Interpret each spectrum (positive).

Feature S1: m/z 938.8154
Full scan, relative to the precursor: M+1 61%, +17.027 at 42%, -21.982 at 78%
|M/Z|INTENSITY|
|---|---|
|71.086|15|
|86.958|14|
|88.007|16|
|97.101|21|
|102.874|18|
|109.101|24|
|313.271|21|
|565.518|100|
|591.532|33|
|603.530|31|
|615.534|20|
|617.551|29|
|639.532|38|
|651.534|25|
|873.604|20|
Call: triacylglycerol; TG 57:6; C60H104O6; [M+NH4]+. Eluted at 14.4 min. Energy setting: 22.5.
Assigned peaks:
- 71.086 C5H11+
- 97.101 C7H13+
- 109.101 C8H13+
- 565.518 C36H69O4+
- 591.532 C38H71O4+
- 615.534 C40H71O4+
- 617.551 C40H73O4+
- 639.532 C42H71O4+
- 651.534 C43H71O4+

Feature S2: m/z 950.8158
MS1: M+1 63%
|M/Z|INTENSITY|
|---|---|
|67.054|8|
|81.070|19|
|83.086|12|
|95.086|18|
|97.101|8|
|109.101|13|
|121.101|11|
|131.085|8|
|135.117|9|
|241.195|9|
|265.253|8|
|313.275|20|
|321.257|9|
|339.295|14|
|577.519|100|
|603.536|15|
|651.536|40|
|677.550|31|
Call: [M+NH4]+ of TG 58:7, C61H104O6 (rule-based lipid annotation). Eluted at 14.3 min. Energy setting: 22.5.
Assigned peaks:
- 67.054 C5H7+
- 81.070 C6H9+
- 83.086 C6H11+
- 95.086 C7H11+
- 97.101 C7H13+
- 109.101 C8H13+
- 121.101 C9H13+
- 131.085 C10H11+
- 135.117 C10H15+
- 241.195 C18H25+
- 265.253 C18H33O+
- 313.275 C19H37O3+
- 321.257 C24H33+
- 577.519 C37H69O4+
- 603.536 C39H71O4+
- 651.536 C43H71O4+
- 677.550 C45H73O4+

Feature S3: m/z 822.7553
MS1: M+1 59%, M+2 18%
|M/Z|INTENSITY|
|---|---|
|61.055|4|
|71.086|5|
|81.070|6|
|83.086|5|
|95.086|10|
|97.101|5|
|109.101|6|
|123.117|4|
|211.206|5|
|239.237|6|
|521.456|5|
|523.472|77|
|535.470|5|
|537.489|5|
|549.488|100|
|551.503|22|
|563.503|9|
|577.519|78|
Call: triacylglycerol; TG 48:1; C51H96O6; [M+NH4]+. Eluted at 14.2 min. Energy setting: 22.5.
Assigned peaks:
- 71.086 C5H11+
- 81.070 C6H9+
- 83.086 C6H11+
- 95.086 C7H11+
- 97.101 C7H13+
- 109.101 C8H13+
- 123.117 C9H15+
- 211.206 C14H27O+
- 239.237 C16H31O+
- 521.456 C33H61O4+
- 523.472 C33H63O4+
- 535.470 C34H63O4+
- 537.489 C34H65O4+
- 549.488 C35H65O4+
- 551.503 C35H67O4+
- 563.503 C36H67O4+
- 577.519 C37H69O4+

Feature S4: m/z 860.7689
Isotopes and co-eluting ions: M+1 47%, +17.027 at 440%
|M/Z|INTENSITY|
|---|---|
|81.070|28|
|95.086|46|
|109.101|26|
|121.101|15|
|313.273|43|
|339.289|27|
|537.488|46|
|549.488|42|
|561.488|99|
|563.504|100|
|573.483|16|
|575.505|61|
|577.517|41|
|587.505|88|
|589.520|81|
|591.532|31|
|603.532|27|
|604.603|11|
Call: triacylglycerol; TG 51:3; C54H98O6; [M+NH4]+. Eluted at 14.2 min. Energy setting: 22.5.
Assigned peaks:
- 81.070 C6H9+
- 95.086 C7H11+
- 109.101 C8H13+
- 121.101 C9H13+
- 313.273 C19H37O3+
- 339.289 C21H39O3+
- 537.488 C34H65O4+
- 549.488 C35H65O4+
- 561.488 C36H65O4+
- 563.504 C36H67O4+
- 575.505 C37H67O4+
- 577.517 C37H69O4+
- 587.505 C38H67O4+
- 589.520 C38H69O4+
- 591.532 C38H71O4+
- 603.532 C39H71O4+
- 604.603 C40H78NO2+

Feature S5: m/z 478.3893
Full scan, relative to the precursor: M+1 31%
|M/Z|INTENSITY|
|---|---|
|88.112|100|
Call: Ion formula C29H52NO4+; adduct and structure open. Confidence 0.97. Eluted at 14.5 min. Energy setting: 22.5.
Assigned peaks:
- 88.112 C5H14N+

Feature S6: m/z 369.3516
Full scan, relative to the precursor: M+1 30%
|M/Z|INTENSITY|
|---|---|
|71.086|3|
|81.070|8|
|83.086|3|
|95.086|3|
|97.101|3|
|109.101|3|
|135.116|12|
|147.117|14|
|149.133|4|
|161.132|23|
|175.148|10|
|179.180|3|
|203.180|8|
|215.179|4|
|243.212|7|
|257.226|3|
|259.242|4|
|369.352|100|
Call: Ion formula C27H45+; adduct and structure open. Class: Steroids and steroid derivatives. Confidence 1.00. Eluted at 14.1 min. Energy setting: 22.5.
Assigned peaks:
- 71.086 C5H11+
- 81.070 C6H9+
- 83.086 C6H11+
- 95.086 C7H11+
- 97.101 C7H13+
- 109.101 C8H13+
- 135.116 C10H15+
- 147.117 C11H15+
- 149.133 C11H17+
- 161.132 C12H17+
- 175.148 C13H19+
- 179.180 C13H23+
- 203.180 C15H23+
- 215.179 C16H23+
- 243.212 C18H27+
- 257.226 C19H29+
- 259.242 C19H31+
- 369.352 C27H45+ (precursor)

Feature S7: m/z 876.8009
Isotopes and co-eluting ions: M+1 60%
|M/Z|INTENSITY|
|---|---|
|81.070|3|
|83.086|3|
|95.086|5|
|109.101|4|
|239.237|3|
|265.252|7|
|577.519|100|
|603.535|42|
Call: [M+NH4]+ of TG 52:2, C55H102O6 (rule-based lipid annotation). Eluted at 14.5 min. Energy setting: 22.5.
Assigned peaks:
- 95.086 C7H11+
- 265.252 C18H33O+
- 577.519 C37H69O4+
- 603.535 C39H71O4+

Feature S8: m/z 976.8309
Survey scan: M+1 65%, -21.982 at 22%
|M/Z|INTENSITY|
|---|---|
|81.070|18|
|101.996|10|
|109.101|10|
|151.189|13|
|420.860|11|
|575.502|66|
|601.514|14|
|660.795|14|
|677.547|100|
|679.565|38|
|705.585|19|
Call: Level 3: TG 60:8 | C63H106O6 | [M+NH4]+. Eluted at 14.1 min. Energy setting: 22.5.
Assigned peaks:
- 81.070 C6H9+
- 109.101 C8H13+
- 575.502 C37H67O4+
- 677.547 C45H73O4+
- 679.565 C45H75O4+
- 705.585 C47H77O4+

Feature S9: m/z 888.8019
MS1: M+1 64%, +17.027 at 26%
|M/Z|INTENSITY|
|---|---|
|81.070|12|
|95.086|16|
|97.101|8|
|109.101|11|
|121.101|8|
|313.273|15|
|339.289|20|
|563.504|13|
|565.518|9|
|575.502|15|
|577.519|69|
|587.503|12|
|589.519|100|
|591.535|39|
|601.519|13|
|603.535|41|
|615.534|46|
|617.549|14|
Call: Level 3: TG 53:3 | C56H102O6 | [M+NH4]+. Eluted at 14.5 min. Energy setting: 22.5.
Assigned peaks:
- 81.070 C6H9+
- 95.086 C7H11+
- 97.101 C7H13+
- 109.101 C8H13+
- 121.101 C9H13+
- 313.273 C19H37O3+
- 339.289 C21H39O3+
- 563.504 C36H67O4+
- 565.518 C36H69O4+
- 575.502 C37H67O4+
- 577.519 C37H69O4+
- 587.503 C38H67O4+
- 589.519 C38H69O4+
- 591.535 C38H71O4+
- 601.519 C39H69O4+
- 603.535 C39H71O4+
- 615.534 C40H71O4+
- 617.549 C40H73O4+

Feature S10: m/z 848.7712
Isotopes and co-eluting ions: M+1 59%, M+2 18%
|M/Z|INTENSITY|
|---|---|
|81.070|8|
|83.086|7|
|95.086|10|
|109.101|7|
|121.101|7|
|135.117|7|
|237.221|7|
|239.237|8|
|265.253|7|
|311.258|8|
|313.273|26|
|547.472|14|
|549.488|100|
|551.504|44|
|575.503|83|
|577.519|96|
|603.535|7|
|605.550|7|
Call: triacylglycerol; TG 50:2; C53H98O6; [M+NH4]+. Eluted at 14.4 min. Energy setting: 22.5.
Assigned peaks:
- 81.070 C6H9+
- 83.086 C6H11+
- 95.086 C7H11+
- 109.101 C8H13+
- 121.101 C9H13+
- 135.117 C10H15+
- 237.221 C16H29O+
- 239.237 C16H31O+
- 265.253 C18H33O+
- 311.258 C19H35O3+
- 313.273 C19H37O3+
- 547.472 C35H63O4+
- 549.488 C35H65O4+
- 551.504 C35H67O4+
- 575.503 C37H67O4+
- 577.519 C37H69O4+
- 603.535 C39H71O4+
- 605.550 C39H73O4+

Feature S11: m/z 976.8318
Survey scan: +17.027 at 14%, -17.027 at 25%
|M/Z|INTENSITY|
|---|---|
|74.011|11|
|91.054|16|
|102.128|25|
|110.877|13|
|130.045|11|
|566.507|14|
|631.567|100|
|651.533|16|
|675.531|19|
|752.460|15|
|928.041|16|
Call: Ion formula C63H110NO6+; adduct and structure open. Class: Glycerolipids. Confidence 0.92. Eluted at 14.5 min. Energy setting: 22.5.
Assigned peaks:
- 91.054 C7H7+
- 566.507 C39H66O2+•
- 631.567 C41H75O4+
- 651.533 C43H71O4+
- 675.531 C45H71O4+

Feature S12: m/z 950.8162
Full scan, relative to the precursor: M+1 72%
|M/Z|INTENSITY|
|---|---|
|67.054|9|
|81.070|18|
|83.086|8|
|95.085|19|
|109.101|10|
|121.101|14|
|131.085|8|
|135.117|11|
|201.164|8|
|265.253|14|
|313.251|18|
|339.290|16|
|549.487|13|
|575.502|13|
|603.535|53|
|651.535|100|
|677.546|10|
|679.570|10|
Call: Level 3: TG 58:7 | C61H104O6 | [M+NH4]+. Sum composition; the individual chains are not resolved. Eluted at 14.1 min. Energy setting: 22.5.
Assigned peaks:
- 67.054 C5H7+
- 81.070 C6H9+
- 83.086 C6H11+
- 95.085 C7H11+
- 109.101 C8H13+
- 121.101 C9H13+
- 131.085 C10H11+
- 135.117 C10H15+
- 201.164 C15H21+
- 265.253 C18H33O+
- 313.251 C22H33O+
- 339.290 C21H39O3+
- 549.487 C35H65O4+
- 575.502 C37H67O4+
- 603.535 C39H71O4+
- 651.535 C43H71O4+
- 677.546 C45H73O4+
- 679.570 C45H75O4+

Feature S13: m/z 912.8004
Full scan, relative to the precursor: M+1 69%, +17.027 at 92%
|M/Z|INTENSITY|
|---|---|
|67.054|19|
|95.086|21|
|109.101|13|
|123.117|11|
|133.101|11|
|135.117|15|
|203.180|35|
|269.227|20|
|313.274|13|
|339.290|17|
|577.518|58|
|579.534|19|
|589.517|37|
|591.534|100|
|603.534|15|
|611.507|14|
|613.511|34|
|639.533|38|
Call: Level 3: TG 55:5 | C58H102O6 | [M+NH4]+. Sum composition; the individual chains are not resolved. Eluted at 14.4 min. Energy setting: 22.5.
Assigned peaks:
- 67.054 C5H7+
- 95.086 C7H11+
- 109.101 C8H13+
- 123.117 C9H15+
- 133.101 C10H13+
- 135.117 C10H15+
- 203.180 C15H23+
- 269.227 C20H29+
- 313.274 C19H37O3+
- 339.290 C21H39O3+
- 577.518 C37H69O4+
- 579.534 C37H71O4+
- 589.517 C38H69O4+
- 591.534 C38H71O4+
- 603.534 C39H71O4+
- 611.507 C40H67O4+
- 639.533 C42H71O4+

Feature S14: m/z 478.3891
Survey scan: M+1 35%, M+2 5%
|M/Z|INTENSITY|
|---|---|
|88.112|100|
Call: Ion formula C29H52NO4+; adduct and structure open. Confidence 0.97. Eluted at 14.2 min. Energy setting: 22.5.
Assigned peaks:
- 88.112 C5H14N+

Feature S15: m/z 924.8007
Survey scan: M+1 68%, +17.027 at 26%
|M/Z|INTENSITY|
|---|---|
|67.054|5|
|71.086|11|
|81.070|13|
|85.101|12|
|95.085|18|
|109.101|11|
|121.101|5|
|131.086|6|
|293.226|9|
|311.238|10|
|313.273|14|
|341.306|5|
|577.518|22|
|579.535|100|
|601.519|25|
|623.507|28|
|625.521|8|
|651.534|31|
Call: triacylglycerol; TG 56:6; C59H102O6; [M+NH4]+. Eluted at 14.3 min. Energy setting: 22.5.
Assigned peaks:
- 67.054 C5H7+
- 71.086 C5H11+
- 81.070 C6H9+
- 85.101 C6H13+
- 95.085 C7H11+
- 109.101 C8H13+
- 121.101 C9H13+
- 131.086 C10H11+
- 293.226 C22H29+
- 311.238 C22H31O+
- 313.273 C19H37O3+
- 341.306 C21H41O3+
- 577.518 C37H69O4+
- 579.535 C37H71O4+
- 601.519 C39H69O4+
- 623.507 C41H67O4+
- 625.521 C41H69O4+
- 651.534 C43H71O4+

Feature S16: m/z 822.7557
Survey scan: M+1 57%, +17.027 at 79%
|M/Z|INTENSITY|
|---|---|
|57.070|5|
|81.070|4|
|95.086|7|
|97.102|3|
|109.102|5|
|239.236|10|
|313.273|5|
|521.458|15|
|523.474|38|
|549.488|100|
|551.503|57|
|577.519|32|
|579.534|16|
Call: Level 3: TG 48:1 | C51H96O6 | [M+NH4]+. Eluted at 14.4 min. Energy setting: 22.5.
Assigned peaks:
- 57.070 C4H9+
- 81.070 C6H9+
- 95.086 C7H11+
- 109.102 C8H13+
- 239.236 C16H31O+
- 313.273 C19H37O3+
- 521.458 C33H61O4+
- 523.474 C33H63O4+
- 549.488 C35H65O4+
- 551.503 C35H67O4+
- 577.519 C37H69O4+
- 579.534 C37H71O4+

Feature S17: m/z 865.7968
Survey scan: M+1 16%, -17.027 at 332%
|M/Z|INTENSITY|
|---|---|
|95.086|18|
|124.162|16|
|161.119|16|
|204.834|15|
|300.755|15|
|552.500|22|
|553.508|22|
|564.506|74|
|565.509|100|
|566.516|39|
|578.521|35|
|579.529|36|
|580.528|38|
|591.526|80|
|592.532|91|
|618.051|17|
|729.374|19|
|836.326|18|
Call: Ion formula C53H105N2O6+; adduct and structure open. Another ion of the same compound would help confirm this. Confidence 0.98. Eluted at 14.5 min. Energy setting: 22.5.
Assigned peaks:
- 95.086 C7H11+
- 161.119 C11H15N+•
- 552.500 C34H66NO4+
- 566.516 C35H68NO4+
- 580.528 C36H70NO4+
- 592.532 C37H70NO4+

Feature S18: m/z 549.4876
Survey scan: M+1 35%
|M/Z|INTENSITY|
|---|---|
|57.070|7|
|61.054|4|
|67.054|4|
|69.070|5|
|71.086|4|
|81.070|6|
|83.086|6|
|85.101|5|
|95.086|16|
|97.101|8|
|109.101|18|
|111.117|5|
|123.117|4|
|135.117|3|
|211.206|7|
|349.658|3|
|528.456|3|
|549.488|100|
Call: Likely formula C35H66O5 ([M+H-H2O]+, ion C35H65O4+). Class: Glycerolipids. Confidence 0.96. Eluted at 14.2 min. Energy setting: 22.5.
Assigned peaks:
- 57.070 C4H9+
- 67.054 C5H7+
- 69.070 C5H9+
- 71.086 C5H11+
- 81.070 C6H9+
- 83.086 C6H11+
- 85.101 C6H13+
- 95.086 C7H11+
- 97.101 C7H13+
- 109.101 C8H13+
- 111.117 C8H15+
- 123.117 C9H15+
- 135.117 C10H15+
- 211.206 C14H27O+
- 549.488 C35H65O4+ (precursor)

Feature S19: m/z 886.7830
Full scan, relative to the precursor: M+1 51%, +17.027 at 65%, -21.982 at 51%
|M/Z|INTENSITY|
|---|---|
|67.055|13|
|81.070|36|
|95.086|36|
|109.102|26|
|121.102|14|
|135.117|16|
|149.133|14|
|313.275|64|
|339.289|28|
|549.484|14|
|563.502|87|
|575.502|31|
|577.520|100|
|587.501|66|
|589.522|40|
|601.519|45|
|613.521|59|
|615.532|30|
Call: [M+NH4]+ of TG 53:4, C56H100O6 (rule-based lipid annotation). Eluted at 14.2 min. Energy setting: 22.5.
Assigned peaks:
- 67.055 C5H7+
- 81.070 C6H9+
- 95.086 C7H11+
- 109.102 C8H13+
- 121.102 C9H13+
- 135.117 C10H15+
- 149.133 C11H17+
- 313.275 C19H37O3+
- 339.289 C21H39O3+
- 563.502 C36H67O4+
- 575.502 C37H67O4+
- 577.520 C37H69O4+
- 587.501 C38H67O4+
- 589.522 C38H69O4+
- 601.519 C39H69O4+
- 613.521 C40H69O4+
- 615.532 C40H71O4+

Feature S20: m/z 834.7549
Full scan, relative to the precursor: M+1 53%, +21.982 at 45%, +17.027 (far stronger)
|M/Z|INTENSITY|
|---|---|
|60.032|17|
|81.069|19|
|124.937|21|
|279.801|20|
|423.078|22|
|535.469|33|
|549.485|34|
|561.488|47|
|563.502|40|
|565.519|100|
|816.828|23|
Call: [M+NH4]+ of TG 49:2, C52H96O6 (rule-based lipid annotation). Only the total of carbons and double bonds is known. Eluted at 14.3 min. Energy setting: 22.5.
Assigned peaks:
- 81.069 C6H9+
- 535.469 C34H63O4+
- 549.485 C35H65O4+
- 561.488 C36H65O4+
- 563.502 C36H67O4+
- 565.519 C36H69O4+

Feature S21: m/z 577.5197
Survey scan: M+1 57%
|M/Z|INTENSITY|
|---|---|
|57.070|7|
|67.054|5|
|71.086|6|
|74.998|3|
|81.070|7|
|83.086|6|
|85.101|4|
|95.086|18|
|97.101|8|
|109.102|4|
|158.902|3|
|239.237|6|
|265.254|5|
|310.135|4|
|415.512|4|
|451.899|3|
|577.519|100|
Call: Ion formula C37H69O4+; adduct and structure open. Class: Glycerolipids. Confidence 1.00. Eluted at 14.2 min. Energy setting: 22.5.
Assigned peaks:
- 57.070 C4H9+
- 67.054 C5H7+
- 71.086 C5H11+
- 81.070 C6H9+
- 83.086 C6H11+
- 85.101 C6H13+
- 95.086 C7H11+
- 97.101 C7H13+
- 109.102 C8H13+
- 239.237 C16H31O+
- 265.254 C18H33O+
- 577.519 C37H69O4+ (precursor)

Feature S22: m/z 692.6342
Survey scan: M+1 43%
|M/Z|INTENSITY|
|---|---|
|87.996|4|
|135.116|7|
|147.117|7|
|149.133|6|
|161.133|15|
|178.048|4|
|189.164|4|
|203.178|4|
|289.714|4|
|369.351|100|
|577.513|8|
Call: CE 20:3, C47H78O2, [M+NH4]+; cholesteryl ester by its class-specific fragments. Double-bond position and branching are not determined. Eluted at 14.5 min. Energy setting: 22.5.
Assigned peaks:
- 135.116 C10H15+
- 147.117 C11H15+
- 149.133 C11H17+
- 161.133 C12H17+
- 189.164 C14H21+
- 203.178 C15H23+
- 369.351 C27H45+

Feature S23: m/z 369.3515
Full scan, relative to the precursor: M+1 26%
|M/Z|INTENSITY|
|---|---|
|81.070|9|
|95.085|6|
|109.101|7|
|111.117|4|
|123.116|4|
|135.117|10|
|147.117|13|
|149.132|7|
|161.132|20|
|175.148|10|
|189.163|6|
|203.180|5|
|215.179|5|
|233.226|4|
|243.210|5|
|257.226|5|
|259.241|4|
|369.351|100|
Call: Ion formula C27H45+; adduct and structure open. Class: Steroids and steroid derivatives. Confidence 1.00. Eluted at 14.4 min. Energy setting: 22.5.
Assigned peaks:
- 81.070 C6H9+
- 95.085 C7H11+
- 109.101 C8H13+
- 111.117 C8H15+
- 123.116 C9H15+
- 135.117 C10H15+
- 147.117 C11H15+
- 149.132 C11H17+
- 161.132 C12H17+
- 175.148 C13H19+
- 189.163 C14H21+
- 203.180 C15H23+
- 215.179 C16H23+
- 233.226 C17H29+
- 243.210 C18H27+
- 257.226 C19H29+
- 259.241 C19H31+
- 369.351 C27H45+ (precursor)

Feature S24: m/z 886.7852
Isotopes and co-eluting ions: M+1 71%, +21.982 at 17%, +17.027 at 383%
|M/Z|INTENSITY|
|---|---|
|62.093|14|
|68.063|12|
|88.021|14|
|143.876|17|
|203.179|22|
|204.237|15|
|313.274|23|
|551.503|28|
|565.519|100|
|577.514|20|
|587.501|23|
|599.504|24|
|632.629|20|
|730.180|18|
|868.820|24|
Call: Ion formula probably C56H104NO6+. Eluted at 14.4 min. Energy setting: 22.5.
Assigned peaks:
- 203.179 C15H23+
- 313.274 C19H37O3+
- 551.503 C35H67O4+
- 565.519 C36H69O4+
- 587.501 C38H67O4+
- 599.504 C39H67O4+
- 632.629 C46H80+•

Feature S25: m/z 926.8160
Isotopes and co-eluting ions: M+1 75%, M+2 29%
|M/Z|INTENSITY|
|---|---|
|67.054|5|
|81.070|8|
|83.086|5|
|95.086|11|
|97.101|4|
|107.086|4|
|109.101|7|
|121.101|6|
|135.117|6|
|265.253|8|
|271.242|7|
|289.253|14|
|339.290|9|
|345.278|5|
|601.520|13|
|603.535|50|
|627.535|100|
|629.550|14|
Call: triacylglycerol; TG 56:5; C59H104O6; [M+NH4]+. Eluted at 14.3 min. Energy setting: 22.5.
Assigned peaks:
- 67.054 C5H7+
- 81.070 C6H9+
- 83.086 C6H11+
- 95.086 C7H11+
- 97.101 C7H13+
- 107.086 C8H11+
- 109.101 C8H13+
- 121.101 C9H13+
- 135.117 C10H15+
- 265.253 C18H33O+
- 271.242 C20H31+
- 289.253 C20H33O+
- 339.290 C21H39O3+
- 345.278 C23H37O2+
- 601.520 C39H69O4+
- 603.535 C39H71O4+
- 627.535 C41H71O4+
- 629.550 C41H73O4+

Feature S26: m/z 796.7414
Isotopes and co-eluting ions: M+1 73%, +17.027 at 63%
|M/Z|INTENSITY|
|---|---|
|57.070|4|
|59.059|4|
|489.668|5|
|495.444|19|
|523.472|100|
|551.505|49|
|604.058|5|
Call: Level 3: TG 46:0 | C49H94O6 | [M+NH4]+. Eluted at 14.3 min. Energy setting: 22.5.
Assigned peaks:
- 57.070 C4H9+
- 495.444 C31H59O4+
- 523.472 C33H63O4+
- 551.505 C35H67O4+

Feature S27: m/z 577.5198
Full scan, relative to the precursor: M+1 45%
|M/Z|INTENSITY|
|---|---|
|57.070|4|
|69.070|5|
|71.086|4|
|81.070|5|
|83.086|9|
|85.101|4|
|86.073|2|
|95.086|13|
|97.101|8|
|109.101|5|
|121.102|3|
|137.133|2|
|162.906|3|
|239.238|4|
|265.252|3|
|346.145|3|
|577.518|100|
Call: Ion formula C37H69O4+; adduct and structure open. Class: Glycerolipids. Confidence 1.00. Eluted at 14.3 min. Energy setting: 22.5.
Assigned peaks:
- 57.070 C4H9+
- 69.070 C5H9+
- 71.086 C5H11+
- 81.070 C6H9+
- 83.086 C6H11+
- 85.101 C6H13+
- 95.086 C7H11+
- 97.101 C7H13+
- 109.101 C8H13+
- 121.102 C9H13+
- 137.133 C10H17+
- 239.238 C16H31O+
- 265.252 C18H33O+
- 577.518 C37H69O4+ (precursor)

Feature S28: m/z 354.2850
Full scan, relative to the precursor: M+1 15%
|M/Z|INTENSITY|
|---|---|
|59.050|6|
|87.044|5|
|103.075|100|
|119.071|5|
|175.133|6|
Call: Likely formula C17H36O6 ([M+NH4]+, ion C17H40NO6+). Class: Organooxygen compounds. Confidence 0.93. Eluted at 14.3 min. Energy setting: 22.5.
Ranked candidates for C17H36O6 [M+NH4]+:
- CCCCOCCOCCOCOCCOCCOCCCC 0.24
- none of these 0.76
Assigned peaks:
- 59.050 C3H7O+
- 87.044 C4H7O2+
- 103.075 C5H11O2+
- 119.071 C5H11O3+
- 175.133 C9H19O3+

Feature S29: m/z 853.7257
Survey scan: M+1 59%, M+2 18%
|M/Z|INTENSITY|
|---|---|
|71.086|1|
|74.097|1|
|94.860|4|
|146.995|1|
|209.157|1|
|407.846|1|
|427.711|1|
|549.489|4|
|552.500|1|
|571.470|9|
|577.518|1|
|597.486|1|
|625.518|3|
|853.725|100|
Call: Likely formula C53H98O6 ([M+Na]+, ion C53H98NaO6+). Class: Glycerolipids. Confidence 0.93. Eluted at 14.2 min. Energy setting: 22.5.
Assigned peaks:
- 71.086 C5H11+
- 549.489 C35H65O4+
- 597.486 C37H66NaO4+
- 625.518 C39H70NaO4+
- 853.725 C53H98NaO6+ (precursor)

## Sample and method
Species: Homo sapiens
Instrument: Thermo Q Exactive Orbitrap
Treatment: desaturase inhibitor
Method: Reversed phase; Acquity CSH C18 (100 x 2.1mm, 1.7um)
Material: HepG2 cells
Time: 24 h
Strain: HepG2
Sample metadata: variable: SDC_i
Project: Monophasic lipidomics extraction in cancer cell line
